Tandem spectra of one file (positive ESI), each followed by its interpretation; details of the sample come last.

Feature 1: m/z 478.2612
126.0223 57 C2H8NO3S+
157.1014 15 C12H13+
183.1153 14 C14H15+
197.1305 15 C15H17+
199.1481 14 C15H19+
208.0635 100 C7H14NO4S+
209.1332 13
211.1472 27 C16H19+
252.1875 25 C19H24+•
335.2356 24 C24H31O+
Assignment: Level 3: related to the [M+H-2H2O]+ ion of a known compound, CC(CCC(=O)NCCS(=O)(=O)O)C1C(O)CC2C3C(O)CC4CC(O)CCC4(C)C3CCC21C, with -H2 (-2.0157 Da). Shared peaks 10, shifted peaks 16. That gives C26H40NO5S+. Treat the relationship as a lead only. RT 233 s.

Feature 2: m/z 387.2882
105.0703 24 C8H9+
115.0743 43 C6H11O2+
131.0856 19 C10H11+
159.1172 21 C12H15+
199.1490 18
213.1626 41 C16H21+
239.1795 38 C18H23+
254.2036 100 C19H26+•
255.2101 44 C19H27+
369.2748 28 C25H37O2+ loss of H2O
Assignment: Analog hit: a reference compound | CC(CCC(=O)O)C1C(O)CC2C3C(O)CC4CC(O)CCC4(C)C3CCC21C | [M+H-2H2O]+ | delta +14.0157 | +CH2. (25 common, 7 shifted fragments) That gives C25H39O3+. Likely change: one more CH2 (methylated form or homolog). Treat the relationship as a lead only. RT 330 s.

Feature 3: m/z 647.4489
333.2075 4
335.1409 4
335.2183 100
336.1852 6
336.2204 17
337.1003 15
337.2328 6 C18H34NaO4+
338.1057 4
555.2405 3
573.2689 5
Assignment: Ion formula C36H64NaO8+; adduct and structure open. RT 332 s.

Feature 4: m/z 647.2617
188.0876 7
301.1334 8
317.2081 6
335.1230 100 C19H20NaO4+
336.1278 20
341.3037 29
342.3028 11
351.2500 21
369.2374 7
560.3433 5
Assignment: Ion formula C38H40NaO8+; adduct and structure open. RT 379 s.

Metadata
Source given for the study: animalia
Mass spectrometer: maXis
Preparation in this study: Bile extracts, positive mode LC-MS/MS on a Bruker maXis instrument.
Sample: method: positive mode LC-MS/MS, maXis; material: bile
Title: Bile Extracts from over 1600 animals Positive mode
